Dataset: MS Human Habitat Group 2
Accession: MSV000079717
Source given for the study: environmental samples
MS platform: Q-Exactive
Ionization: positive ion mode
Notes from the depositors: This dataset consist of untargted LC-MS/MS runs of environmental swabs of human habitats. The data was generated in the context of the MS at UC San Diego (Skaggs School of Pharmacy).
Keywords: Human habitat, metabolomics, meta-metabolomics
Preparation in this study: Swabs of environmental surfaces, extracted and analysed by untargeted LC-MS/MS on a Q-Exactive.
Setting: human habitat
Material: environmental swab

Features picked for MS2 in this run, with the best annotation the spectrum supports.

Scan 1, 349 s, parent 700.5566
strong (>30%): 89.060 [C4H9O2+] 85.102 [C6H13+]
medium (5-30%): 301.273 [C18H37O3+] 257.247 [C16H33O2+] 177.112 [C8H17O4+] 169.195 [C12H25+] 161.117 [C8H17O3+] 133.086 131.107 [C7H15O2+] 117.091 [C6H13O2+] 111.117 [C8H15+] 99.117 [C7H15+] 97.102 [C7H13+] 87.045 [C4H7O2+]
-> Ion C36H78NO11+, likely [M+NH4]+ of C36H74O11; structure open. Class: Organooxygen compounds. Estimated probability 0.93.
Candidates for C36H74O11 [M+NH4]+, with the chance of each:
- CCCCCCCCCCCCCCCCOCCOCCOCCOCCOCCOCCOCCOCCOCCOCCO 0.50
- not listed 0.50

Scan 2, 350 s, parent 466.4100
strong (>30%): 89.060
medium (5-30%): 315.289 257.247 131.107 [C7H15O2+] 97.102 [C7H13+] 87.045 [C4H7O2+] 85.102 [C6H13+]
weak (<5%): 449.383 [C25H53O6+] 258.251 147.102 [C7H15O3+] 90.064
-> Ion C25H56NO6+, likely [M+NH4]+ of C25H52O6; structure open. Class: Organooxygen compounds. Estimated probability 0.96.
Candidates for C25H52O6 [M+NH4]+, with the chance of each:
- CCCCCCCCCCCCOCCOCCOCC(C)OCC(C)OCC(C)O (in silico) 0.11
- CCCCCCCCCCCCOCC(C)OCC(C)OCC(C)OCCOCCO 0.06
- not listed 0.83

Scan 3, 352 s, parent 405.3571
strong (>30%): 283.263 103.076 [C5H11O2+] 87.081 [C5H11O+] 85.102 [C6H13+]
medium (5-30%): 325.272 271.263 [C17H35O2+] 169.195 [C12H25+] 143.107 [C8H15O2+] 113.133 [C8H17+] 111.117 [C8H15+] 99.117 [C7H15+] 97.102 [C7H13+] 89.060 83.086 [C6H11+]
-> Ion C23H49O5+, likely [M+H]+ of C23H48O5; structure open. Class: Organooxygen compounds. Estimated probability 0.96.
Candidates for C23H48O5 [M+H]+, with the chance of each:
- CCCCCCCCCCCCOCCOCC(C)OCC(C)OCC(C)O (in silico) 0.17
- not listed 0.83

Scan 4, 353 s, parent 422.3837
strong (>30%): 271.263 103.076 [C5H11O2+] 89.060 87.081 [C5H11O+] 85.102 [C6H13+]
medium (5-30%): 405.358 [C23H49O5+] 272.266 169.195 [C12H25+] 133.086 117.091 [C6H13O2+] 113.133 [C8H17+] 111.117 [C8H15+] 99.117 [C7H15+] 97.102 [C7H13+]
-> Ion C23H52NO5+, likely [M+NH4]+ of C23H48O5; structure open. Class: Organooxygen compounds. Estimated probability 0.94.
Candidates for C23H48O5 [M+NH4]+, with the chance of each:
- CCCCCCCCCCCCOCCOCC(C)OCC(C)OCC(C)O (in silico) 0.17
- not listed 0.83

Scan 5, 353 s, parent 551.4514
strong (>30%): 157.122 [C9H17O2+] 89.060 85.102 [C6H13+]
medium (5-30%): 315.289 [C19H39O3+] 257.247 [C16H33O2+] 213.221 [C14H29O+] 169.195 [C12H25+] 133.086 131.107 [C7H15O2+] 117.091 [C6H13O2+] 111.117 [C8H15+] 99.117 [C7H15+] 97.102 [C7H13+] 87.045 [C4H7O2+]
-> Ion C30H63O8+, likely [M+H]+ of C30H62O8; structure open. Class: Organooxygen compounds. Estimated probability 0.96.

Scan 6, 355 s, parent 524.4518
strong (>30%): 89.060
medium (5-30%): 315.289 257.247 [C16H33O2+] 131.107 [C7H15O2+] 87.045 [C4H7O2+] 85.102 [C6H13+]
weak (<5%): 258.251 147.101 [C7H15O3+] 117.091 [C6H13O2+] 97.102 [C7H13+] 90.064
-> Ion C28H62NO7+, likely [M+NH4]+ of C28H58O7; structure open. Class: Organooxygen compounds. Estimated probability 0.98.

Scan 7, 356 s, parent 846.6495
strong (>30%): 133.086 117.091 [C6H13O2+] 89.060 [C4H9O2+] 85.102 [C6H13+]
medium (5-30%): 285.278 [C18H37O2+] 177.112 [C8H17O4+] 161.117 [C8H17O3+] 111.117 [C8H15+] 97.102 [C7H13+] 87.045 [C4H7O2+] 83.086 [C6H11+]
weak (<5%): 329.305 [C20H41O3+] 129.091 [C7H13O2+] 99.117 [C7H15+]
-> Ion C43H92NO14+, likely [M+NH4]+ of C43H88O14; structure open. Class: Organooxygen compounds. Estimated probability 0.90.

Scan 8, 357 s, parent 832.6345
strong (>30%): 133.086 89.060 [C4H9O2+]
medium (5-30%): 177.112 [C8H17O4+] 117.091 [C6H13O2+] 97.102 [C7H13+] 87.045 [C4H7O2+] 85.102 [C6H13+] 83.086 [C6H11+]
weak (<5%): 131.070 [C6H11O3+]
-> Ion C42H90NO14+, likely [M+NH4]+ of C42H86O14; structure open. Class: Organooxygen compounds. Estimated probability 0.96.
Candidates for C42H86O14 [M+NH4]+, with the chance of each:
- CCCCCCCCCCCCCCCCOCCOCCOCCOCCOCCOCCOCCOCCOCCOCCOCCOCCOCCO 0.30
- not listed 0.70

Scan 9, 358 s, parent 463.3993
strong (>30%): 103.076 [C5H11O2+] 89.060 87.081 [C5H11O+] 85.102 [C6H13+]
medium (5-30%): 447.348 271.263 [C17H35O2+] 157.122 [C9H17O2+] 133.086 117.091 [C6H13O2+] 113.133 [C8H17+] 111.117 [C8H15+] 99.117 [C7H15+] 97.102 [C7H13+] 83.086 [C6H11+]
-> Ion C26H55O6+, likely [M+H]+ of C26H54O6; structure open. Estimated probability 0.95.

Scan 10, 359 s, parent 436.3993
strong (>30%): 117.091 [C6H13O2+] 89.060 85.102 [C6H13+]
medium (5-30%): 420.376 419.373 [C24H51O5+] 285.278 227.237 [C15H31O+] 133.086 131.107 [C7H15O2+] 113.133 [C8H17+] 99.117 [C7H15+] 97.102 [C7H13+] 87.045 [C4H7O2+] 86.105
-> Ion C24H54NO5+, likely [M+NH4]+ of C24H50O5; structure open. Class: Organooxygen compounds. Estimated probability 0.96.
Candidates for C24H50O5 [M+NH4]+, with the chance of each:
- 2-[2-[2-(2-hexadecoxyethoxy)ethoxy]ethoxy]ethanol, CCCCCCCCCCCCCCCCOCCOCCOCCOCCO 0.43
- CCCCCCCCCCCCOCC(C)OCC(C)OCC(C)OCC(C)O 0.08
- CCCCCCCCCCCCCCCOCC(C)OCCOCCOCCO (in silico) 0.03
- not listed 0.46

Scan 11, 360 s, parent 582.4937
strong (>30%): 89.060
medium (5-30%): 315.289 [C19H39O3+] 257.247 [C16H33O2+] 131.107 [C7H15O2+] 117.091 [C6H13O2+] 87.045 [C4H7O2+] 85.102 [C6H13+]
weak (<5%): 316.293 258.251 147.101 [C7H15O3+] 97.102 [C7H13+] 90.063
-> Ion C31H68NO8+, likely [M+NH4]+ of C31H64O8; structure open. Class: Organooxygen compounds. Estimated probability 0.95.

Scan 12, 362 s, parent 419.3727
strong (>30%): 89.060 85.102 [C6H13+]
medium (5-30%): 419.375 [precursor] 357.208 285.278 [C18H37O2+] 227.240 195.123 [C8H19O5+] 133.086 117.091 [C6H13O2+] 113.134 99.117 [C7H15+] 97.102 [C7H13+] 86.106 83.086 [C6H11+]
-> Ion formula C24H51O5+; adduct and structure open. Estimated probability 1.00.

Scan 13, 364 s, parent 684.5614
strong (>30%): 301.273 [C18H37O3+] 117.091 [C6H13O2+] 89.060 85.102 [C6H13+]
medium (5-30%): 213.221 [C14H29O+] 175.133 [C9H19O3+] 169.195 [C12H25+] 133.086 111.117 [C8H15+] 99.117 [C7H15+] 97.102 [C7H13+] 87.081 [C5H11O+] 87.045 [C4H7O2+] 83.086 [C6H11+]
-> Ion C36H78NO10+, likely [M+NH4]+ of C36H74O10; structure open. Class: Organooxygen compounds. Estimated probability 0.96.

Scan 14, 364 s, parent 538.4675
strong (>30%): 329.305 271.263 [C17H35O2+] 103.076 [C5H11O2+] 97.102 [C7H13+] 89.060 87.081 [C5H11O+] 85.102 [C6H13+]
medium (5-30%): 272.266 175.133 [C9H19O3+] 133.086 117.091 [C6H13O2+] 111.117 [C8H15+] 99.117 [C7H15+] 83.086 [C6H11+]
-> Ion C29H64NO7+, likely [M+NH4]+ of C29H60O7; structure open. Estimated probability 0.98.

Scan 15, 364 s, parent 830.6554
strong (>30%): 117.091 [C6H13O2+] 89.060 [C4H9O2+] 85.102 [C6H13+]
medium (5-30%): 301.273 [C18H37O3+] 257.247 [C16H33O2+] 213.221 [C14H29O+] 177.112 [C8H17O4+] 175.133 [C9H19O3+] 169.195 [C12H25+] 133.086 111.117 [C8H15+] 99.117 [C7H15+] 97.102 [C7H13+] 87.045 [C4H7O2+]
-> Ion C43H92NO13+, likely [M+NH4]+ of C43H88O13; structure open. Class: Organooxygen compounds. Estimated probability 0.92.

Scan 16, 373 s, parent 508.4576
strong (>30%): 299.294 103.076 [C5H11O2+] 97.102 [C7H13+] 87.081 [C5H11O+] 85.102 [C6H13+]
medium (5-30%): 491.429 428.342 357.336 300.297 125.134 117.091 [C6H13O2+] 111.117 [C8H15+] 89.060 83.086 [C6H11+]
-> Ion C28H62NO6+, likely [M+NH4]+ of C28H58O6; structure open. Class: Organooxygen compounds. Estimated probability 0.92.

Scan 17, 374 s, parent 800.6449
strong (>30%): 301.273 [C18H37O3+] 117.091 [C6H13O2+] 89.060 85.102 [C6H13+]
medium (5-30%): 213.221 [C14H29O+] 175.133 [C9H19O3+] 169.195 [C12H25+] 147.047 133.086 111.117 [C8H15+] 99.117 [C7H15+] 97.102 [C7H13+] 87.045 [C4H7O2+] 83.086 [C6H11+]
-> Ion C42H90NO12+, likely [M+NH4]+ of C42H86O12; structure open. Estimated probability 0.91.
Candidates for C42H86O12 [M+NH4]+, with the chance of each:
- CCCCCCCCCCCCCCOCC(C)OCC(C)OCC(C)OCC(C)OCC(C)OCC(C)OCCOCCOCCOCCOCCO 0.25
- not listed 0.75

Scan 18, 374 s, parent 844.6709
strong (>30%): 89.060 85.102 [C6H13+]
medium (5-30%): 285.279 [C18H37O2+] 257.247 [C16H33O2+] 177.112 175.133 [C9H19O3+] 133.086 131.107 [C7H15O2+] 117.091 [C6H13O2+] 111.117 [C8H15+] 97.102 [C7H13+] 87.045 [C4H7O2+] 83.086 [C6H11+]
weak (<5%): 99.117 [C7H15+]
-> Ion C44H94NO13+, likely [M+NH4]+ of C44H90O13; structure open. Estimated probability 0.95.
Candidates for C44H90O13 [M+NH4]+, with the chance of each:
- CCCCCCCCCCCCCCOCC(C)OCC(C)OCC(C)OCC(C)OCC(C)OCC(C)OCCOCCOCCOCCOCCOCCO 0.11
- not listed 0.89

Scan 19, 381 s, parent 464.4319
strong (>30%): 117.091 [C6H13O2+] 89.060 85.102 [C6H13+]
medium (5-30%): 447.412 313.310 255.269 [C17H35O+] 197.229 195.126 133.086 113.134 99.117 [C7H15+] 97.102 [C7H13+] 87.045 [C4H7O2+] 83.087
-> Ion C26H58NO5+, likely [M+NH4]+ of C26H54O5; structure open. Class: Organooxygen compounds. Estimated probability 0.95.
Candidates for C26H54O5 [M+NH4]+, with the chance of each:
- CCCCCCCCCCCCCCOCC(C)OCC(C)OCC(C)OCC(C)O (in silico) 0.19
- not listed 0.81

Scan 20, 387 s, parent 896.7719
strong (>30%): 601.518 [C39H69O4+] 600.506 599.503 [C39H67O4+] 597.488 [C39H65O4+] 109.102 [C8H13+] 95.086 [C7H11+] 93.070 [C7H9+] 81.071 [C6H9+]
medium (5-30%): 602.522 598.491 135.117 [C10H15+] 121.101 [C9H13+] 107.086 [C8H11+] 79.055 [C6H7+]
-> Level 3: TG 54:6 | C57H98O6 | [M+NH4]+.

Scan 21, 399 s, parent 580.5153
strong (>30%): 117.091 [C6H13O2+] 85.102 [C6H13+]
medium (5-30%): 447.347 313.309 [C20H41O2+] 255.268 [C17H35O+] 197.227 [C14H29+] 175.133 [C9H19O3+] 127.150 111.118 101.098 99.117 [C7H15+] 97.102 [C7H13+] 89.060 83.086 [C6H11+]
-> Ion C32H70NO7+, likely [M+NH4]+ of C32H66O7; structure open. Class: Organooxygen compounds. Estimated probability 0.93.
Candidates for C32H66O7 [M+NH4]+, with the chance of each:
- CCCCCCCCCCCCCCOCC(C)OCC(C)OCC(C)OCC(C)OCC(C)OCC(C)O (in silico) 0.19
- not listed 0.81

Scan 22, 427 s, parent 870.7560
strong (>30%): 599.504 [C39H67O4+] 574.490 573.487 [C37H65O4+] 109.102 [C8H13+] 95.086 [C7H11+] 81.071 [C6H9+]
medium (5-30%): 600.507 575.503 [C37H67O4+] 135.119 123.117 [C9H15+] 121.101 [C9H13+] 93.070 [C7H9+] 83.086 [C6H11+] 79.055 [C6H7+]
-> triacylglycerol; TG 52:5; C55H96O6; [M+NH4]+. Sum composition; the individual chains are not resolved.

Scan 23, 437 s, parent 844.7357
strong (>30%): 574.496 [C37H66O4+•] 573.488 [C37H65O4+] 571.471 [C37H63O4+] 547.474 [C35H63O4+] 147.049 133.086 95.086 [C7H11+] 95.016 89.060 87.045 83.087 81.071
medium (5-30%): 121.103 93.071
-> triacylglycerol; TG 50:4; C53H94O6; [M+NH4]+.

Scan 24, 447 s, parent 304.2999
strong (>30%): 304.300 [precursor] 91.055 [C7H7+]
medium (5-30%): 212.237 [C14H30N+]
weak (<5%): 213.241 92.058
-> Ion formula C21H38N+; adduct and structure open. Class: Benzene and substituted derivatives. Estimated probability 1.00.

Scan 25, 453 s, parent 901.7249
strong (>30%): 901.725 [precursor]
medium (5-30%): 623.501 [C39H68NaO4+] 622.492 [C39H67NaO4+•] 621.485 [C39H66NaO4+] 619.471 599.504 147.047 121.101 [C9H13+] 109.102 [C8H13+] 95.086 [C7H11+] 95.016 93.070 [C7H9+] 89.060 81.070 [C6H9+]
-> Ion C57H98NaO6+, likely [M+Na]+ of C57H98O6; structure open. Estimated probability 0.99.

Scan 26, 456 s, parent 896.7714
strong (>30%): 601.518 [C39H69O4+] 600.506 599.503 [C39H67O4+] 597.487 [C39H65O4+] 121.101 [C9H13+] 109.101 [C8H13+] 95.086 [C7H11+] 93.070 [C7H9+] 81.070 [C6H9+]
medium (5-30%): 135.117 [C10H15+] 117.091 [C6H13O2+] 107.086 [C8H11+] 83.086 [C6H11+] 79.055 [C6H7+]
-> Lipid: TG 54:6 (C57H98O6, [M+NH4]+).

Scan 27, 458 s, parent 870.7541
strong (>30%): 599.503 [C39H67O4+] 574.491 573.487 [C37H65O4+] 109.102 [C8H13+] 95.086 [C7H11+] 81.070 [C6H9+]
medium (5-30%): 600.507 575.500 123.117 [C9H15+] 121.101 [C9H13+] 107.086 [C8H11+] 97.102 [C7H13+] 93.070 [C7H9+] 83.086 [C6H11+]
-> [M+NH4]+ of TG 52:5, C55H96O6 (rule-based lipid annotation).

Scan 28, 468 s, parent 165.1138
strong (>30%): 165.114 [precursor] 148.087 [C8H10N3+] 124.087 [C6H10N3+] 107.061 [C6H7N2+]
medium (5-30%): 149.091 142.967 125.082 [C5H9N4+] 125.071 116.972 115.964 108.064 102.971 84.960 83.061 [C4H7N2+]
-> Ion formula C8H13N4+; adduct and structure open. Estimated probability 1.00.
